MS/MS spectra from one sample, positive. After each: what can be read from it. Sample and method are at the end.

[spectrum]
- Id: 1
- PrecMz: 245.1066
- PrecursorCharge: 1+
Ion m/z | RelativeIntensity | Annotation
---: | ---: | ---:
58.066 | 38 | 
60.082 | 130 | C3H10N+
125.017 | 49 | C5H5N2S+
141.012 | 27 | 
142.020 | 49 | 
142.044 | 52 | C5H8N3S+
168.023 | 29 | 
169.007 | 24 | 
184.091 | 999 | C8H14N3S+ (loss of CH3NO2)
186.033 | 100 | C6H8N3O2S+ (loss of C3H9N)
186.070 | 51 | C7H12N3OS+ (loss of C2H5NO)
201.093 | 63 | 
228.080 | 124 | C9H14N3O2S+ (loss of NH3)
245.107 | 63 | precursor
Call: Ion formula C9H17N4O2S+; adduct and structure open. Retention time: 10.6 min. Collision energy 30.

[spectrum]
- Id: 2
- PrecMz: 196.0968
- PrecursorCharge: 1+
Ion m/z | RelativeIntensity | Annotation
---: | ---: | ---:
106.065 | 6 | C7H8N+ (loss of C3H6O3)
137.107 | 5 | 
152.071 | 91 | C8H10NO2+ (loss of C2H4O)
196.097 | 999 | precursor
Call: Ion formula C10H14NO3+; adduct and structure open. Retention time: 10.3 min. Collision energy 30.

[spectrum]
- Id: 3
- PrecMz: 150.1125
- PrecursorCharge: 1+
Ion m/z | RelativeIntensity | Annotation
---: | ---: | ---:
56.050 | 80 | C3H6N+ (loss of C3H10O3)
61.011 | 199 | 
70.066 | 46 | C4H8N+ (loss of C2H8O3)
72.081 | 138 | C4H10N+ (loss of C2H6O3)
84.045 | 30 | 
85.048 | 90 | 
87.052 | 35 | 
88.076 | 316 | C4H10NO+ (loss of C2H6O2)
90.092 | 999 | C4H12NO+ (loss of C2H4O2)
102.055 | 26 | 
104.053 | 121 | 
132.102 | 72 | C6H14NO2+ (loss of H2O)
133.032 | 110 | 
133.057 | 226 | 
150.113 | 259 | precursor
Call: Ion formula C6H16NO3+; adduct and structure open. Retention time: 10.8 min. Collision energy 30.
Chance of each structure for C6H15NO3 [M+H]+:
CC(NCCCO)C(O)O: 0.18
other: 0.82

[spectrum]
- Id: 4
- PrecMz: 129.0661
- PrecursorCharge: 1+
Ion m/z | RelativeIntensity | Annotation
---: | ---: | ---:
83.061 | 999 | C4H7N2+ (loss of CH2O2)
129.066 | 799 | precursor
Call: Ion formula C5H9N2O2+; adduct and structure open. Class: Carboxylic acids and derivatives. Retention time: 10.5 min. Collision energy 30.

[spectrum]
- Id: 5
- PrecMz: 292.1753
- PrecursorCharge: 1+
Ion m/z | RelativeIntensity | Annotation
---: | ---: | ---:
60.082 | 157 | C3H10N+
71.050 | 51 | C4H7O+
85.029 | 695 | C4H5O2+
89.024 | 63 | C3H5O3+
95.050 | 20 | 
103.039 | 50 | C4H7O3+
113.060 | 278 | C6H9O2+
131.070 | 488 | C6H11O3+
144.102 | 54 | C7H14NO2+
145.050 | 83 | C6H9O4+
173.045 | 70 | 
197.081 | 144 | C10H13O4+ (loss of C3H13NO2)
215.092 | 104 | C10H15O5+ (loss of C3H11NO)
226.015 | 21 | 
292.175 | 999 | precursor
Call: CAR 6:0;O2, C13H25NO6, [M+H]+; acylcarnitine by its class-specific fragments. Retention time: 10.4 min. Collision energy 30.

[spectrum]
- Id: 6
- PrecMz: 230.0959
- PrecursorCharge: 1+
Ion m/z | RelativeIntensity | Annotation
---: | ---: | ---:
60.082 | 306 | C3H10N+
127.033 | 999 | C5H7N2S+
186.106 | 640 | C8H16N3S+ (loss of CO2)
230.096 | 144 | precursor
Call: Ion formula C9H16N3O2S+; adduct and structure open. Retention time: 10.6 min. Collision energy 30.

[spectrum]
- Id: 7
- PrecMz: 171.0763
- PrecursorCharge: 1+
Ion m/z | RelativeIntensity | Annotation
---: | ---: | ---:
84.045 | 347 | C4H6NO+ (loss of C3H5NO2)
130.050 | 999 | C5H8NO3+ (loss of C2H3N)
Call: Ion formula C7H11N2O3+; adduct and structure open. Retention time: 10.7 min. Collision energy 30.

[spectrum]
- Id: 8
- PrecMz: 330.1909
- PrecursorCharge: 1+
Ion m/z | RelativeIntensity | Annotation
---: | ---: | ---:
60.082 | 151 | C3H10N+
85.029 | 319 | C4H5O2+
105.070 | 60 | C8H9+
123.081 | 244 | C8H11O+
133.065 | 54 | C9H9O+
141.091 | 21 | 
144.102 | 55 | C7H14NO2+
151.075 | 999 | C9H11O2+
169.086 | 52 | C9H13O3+
225.112 | 85 | C12H17O4+
253.107 | 61 | C13H17O5+ (loss of C3H11NO)
271.118 | 35 | 
330.191 | 409 | precursor
Call: Ion formula C16H28NO6+; adduct and structure open. Retention time: 10.5 min. Collision energy 30.

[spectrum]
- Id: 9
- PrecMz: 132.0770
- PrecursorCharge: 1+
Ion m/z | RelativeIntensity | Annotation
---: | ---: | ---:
87.056 | 53 | C3H7N2O+ (loss of CH3NO)
90.056 | 999 | C3H8NO2+ (loss of CH2N2)
114.067 | 20 | 
132.077 | 635 | precursor
Call: Ion formula C4H10N3O2+; adduct and structure open. Retention time: 10.5 min. Collision energy 30.

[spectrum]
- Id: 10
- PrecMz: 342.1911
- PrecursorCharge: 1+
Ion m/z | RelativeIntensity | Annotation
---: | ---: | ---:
60.082 | 344 | C3H10N+
85.029 | 835 | C4H5O2+
91.055 | 98 | C7H7+
93.070 | 137 | C7H9+
107.050 | 45 | C7H7O+
107.086 | 47 | C8H11+
117.070 | 321 | C9H9+
119.086 | 67 | C9H11+
121.065 | 372 | C8H9O+
135.081 | 657 | C9H11O+
139.075 | 51 | C8H11O2+
144.102 | 131 | C7H14NO2+
145.065 | 53 | C10H9O+
153.091 | 78 | C9H13O2+
157.050 | 61 | C7H9O4+
163.075 | 999 | C10H11O2+
181.086 | 329 | C10H13O3+
223.096 | 30 | 
265.107 | 236 | C14H17O5+ (loss of C3H11NO)
283.264 | 21 | 
342.191 | 907 | precursor
Call: Lipid: CAR 10:3;O2 (C17H27NO6, [M+H]+). Retention time: 10.4 min. Collision energy 30.

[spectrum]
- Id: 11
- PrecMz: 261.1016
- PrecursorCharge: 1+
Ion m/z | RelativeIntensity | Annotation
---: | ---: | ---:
58.066 | 129 | C3H8N+
59.074 | 100 | 
60.082 | 128 | C3H10N+
141.012 | 514 | C5H5N2OS+
185.002 | 87 | 
185.062 | 237 | C7H11N3OS+•
200.085 | 101 | C8H14N3OS+ (loss of CH3NO2)
244.075 | 999 | C9H14N3O3S+ (loss of NH3)
Call: Ion formula C9H17N4O3S+; adduct and structure open. This ion alone may not settle the call. Retention time: 10.6 min. Collision energy 30.

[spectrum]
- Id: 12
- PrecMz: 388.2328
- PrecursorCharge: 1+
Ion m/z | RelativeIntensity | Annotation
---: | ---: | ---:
60.082 | 198 | C3H10N+
85.029 | 777 | C4H5O2+
107.050 | 49 | C7H7O+
107.086 | 23 | 
119.086 | 32 | C9H11+
121.101 | 193 | C9H13+
125.060 | 35 | C7H9O2+
131.086 | 81 | C10H11+
144.102 | 96 | C7H14NO2+
145.050 | 242 | C6H9O4+
145.101 | 92 | C11H13+
149.096 | 149 | C10H13O+
155.085 | 24 | 
163.112 | 105 | C11H15O+
167.107 | 264 | C10H15O2+
173.096 | 121 | C12H13O+
191.107 | 420 | C12H15O2+
209.117 | 85 | C12H17O3+
213.076 | 32 | C10H13O5+
227.091 | 86 | C11H15O5+
293.138 | 96 | C16H21O5+ (loss of C3H13NO2)
388.233 | 999 | precursor
Call: Ion formula C19H34NO7+; adduct and structure open. Retention time: 10.3 min. Collision energy 30.

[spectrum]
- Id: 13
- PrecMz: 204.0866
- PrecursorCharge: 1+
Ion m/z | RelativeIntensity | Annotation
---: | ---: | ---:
60.082 | 195 | C3H10N+
84.045 | 25 | 
85.029 | 999 | C4H5O2+
96.045 | 25 | 
98.061 | 38 | 
126.055 | 132 | C6H8NO2+ (loss of C2H6O3)
138.055 | 458 | C7H8NO2+ (loss of CH6O3)
144.066 | 165 | C6H10NO3+ (loss of C2H4O2)
144.102 | 47 | 
145.050 | 234 | C6H9O4+ (loss of C2H5NO)
168.066 | 56 | C8H10NO3+ (loss of 2 H2O)
186.076 | 28 | 
Call: Ion formula C8H14NO5+; adduct and structure open. Retention time: 10.7 min. Collision energy 30.

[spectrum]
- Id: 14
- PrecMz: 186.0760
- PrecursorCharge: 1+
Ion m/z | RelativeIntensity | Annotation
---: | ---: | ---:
60.045 | 74 | C2H6NO+
60.081 | 40 | 
81.034 | 22 | 
84.045 | 44 | C4H6NO+
96.045 | 112 | C5H6NO+ (loss of C3H6O3)
97.029 | 65 | C5H5O2+ (loss of C3H7NO2)
98.061 | 157 | C5H8NO+ (loss of C3H4O3)
108.045 | 28 | 
109.029 | 48 | C6H5O2+ (loss of C2H7NO2)
124.039 | 26 | 
126.055 | 403 | C6H8NO2+ (loss of C2H4O2)
127.033 | 135 | 
127.039 | 66 | C6H7O3+ (loss of C2H5NO)
138.055 | 999 | C7H8NO2+ (loss of CH4O2)
144.066 | 663 | C6H10NO3+ (loss of C2H2O)
168.066 | 198 | C8H10NO3+ (loss of H2O)
186.076 | 286 | precursor
Call: Ion formula C8H12NO4+; adduct and structure open. Class: Organooxygen compounds. Retention time: 10.7 min. Collision energy 30.

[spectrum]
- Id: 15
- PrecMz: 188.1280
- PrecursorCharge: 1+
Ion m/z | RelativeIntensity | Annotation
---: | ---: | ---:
57.034 | 17 | 
60.082 | 140 | C3H10N+
67.055 | 34 | C5H7+
129.055 | 27 | 
144.138 | 836 | C8H18NO+ (loss of CO2)
188.128 | 999 | precursor
Call: Ion formula C9H18NO3+; adduct and structure open. Retention time: 10.3 min. Collision energy 30.

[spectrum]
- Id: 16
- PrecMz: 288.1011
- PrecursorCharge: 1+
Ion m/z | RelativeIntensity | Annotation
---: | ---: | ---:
58.066 | 85 | C3H8N+
60.082 | 121 | C3H10N+
110.024 | 34 | 
125.017 | 73 | C5H5N2S+
143.027 | 32 | 
169.007 | 109 | C6H5N2O2S+
184.090 | 41 | C8H14N3S+
228.080 | 999 | C9H14N3O2S+ (loss of C2H4O2)
288.101 | 43 | precursor
Call: Tentative composition C11H18N3O4S+. Retention time: 10.6 min. Collision energy 30.

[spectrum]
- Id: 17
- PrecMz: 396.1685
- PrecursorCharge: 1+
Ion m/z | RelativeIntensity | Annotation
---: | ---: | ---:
60.082 | 259 | C3H10N+
83.086 | 196 | C6H11+
85.029 | 478 | C4H5O2+
95.086 | 23 | 
111.081 | 244 | C7H11O+
121.065 | 26 | 
129.091 | 71 | C7H13O2+
139.075 | 340 | C8H11O2+
144.102 | 115 | C7H14NO2+
157.086 | 999 | C8H13O3+
163.006 | 489 | C5H7O4S+
175.097 | 783 | C8H15O4+
217.053 | 35 | 
235.063 | 153 | C9H15O5S+
241.107 | 59 | C12H17O5+
253.074 | 105 | C9H17O6S+
259.118 | 125 | C12H19O6+
319.084 | 44 | C13H19O7S+ (loss of C3H11NO)
378.158 | 100 | C16H28NO7S+ (loss of H2O)
396.169 | 522 | precursor
Call: Ion C16H30NO8S+; neutral C16H29NO8S, RDBE 3; structure open. Retention time: 10.8 min. Collision energy 30.

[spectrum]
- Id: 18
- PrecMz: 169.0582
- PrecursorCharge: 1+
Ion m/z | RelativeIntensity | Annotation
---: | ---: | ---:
124.037 | 47 | C4H7NNaO2+ (loss of CH3NO)
151.048 | 999 | C5H8N2NaO2+ (loss of H2O)
152.032 | 479 | C5H7NNaO3+ (loss of NH3)
169.058 | 177 | precursor
Call: [M+Na]+ of C5H10N2O3: Glutamine, NC(=O)CCC(N)C(=O)O. Retention time: 10.7 min. Collision energy 30.
Chance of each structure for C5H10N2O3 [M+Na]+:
Glutamine, NC(=O)CCC(N)C(=O)O: 0.94
other: 0.06

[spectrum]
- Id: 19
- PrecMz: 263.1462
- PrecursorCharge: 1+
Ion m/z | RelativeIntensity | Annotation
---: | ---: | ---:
90.056 | 69 | C3H8NO2+
104.993 | 25 | 
132.077 | 999 | C4H10N3O2+
Call: Ion formula C8H19N6O4+; adduct and structure open. Retention time: 10.5 min. Collision energy 30.

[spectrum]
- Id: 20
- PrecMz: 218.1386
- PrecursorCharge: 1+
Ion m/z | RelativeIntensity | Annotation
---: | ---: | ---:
60.082 | 114 | C3H10N+
71.050 | 19 | 
99.045 | 370 | C5H7O2+
117.055 | 366 | C5H9O3+
158.118 | 105 | C8H16NO2+ (loss of C2H4O2)
159.065 | 857 | C7H11O4+ (loss of C3H9N)
218.139 | 999 | precursor
Call: C10H20NO4+; most likely C10H20NO4 as [M]+. No structure assigned. Retention time: 10.7 min. Collision energy 30.

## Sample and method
Sample origin: Mus musculus
MS platform: Thermo Q Exactive HF-X Orbitrap
Run details: method: HILIC positive mode; treatment: fasting 18 h; material: Liver; extract: acetonitrile/methanol/water 4/4/2; genotype: hepatic Pptc7 knockout; chromatography: HILIC; Merck ZIC-HILIC (2.1x100 mm, 3.5 μm)
Project: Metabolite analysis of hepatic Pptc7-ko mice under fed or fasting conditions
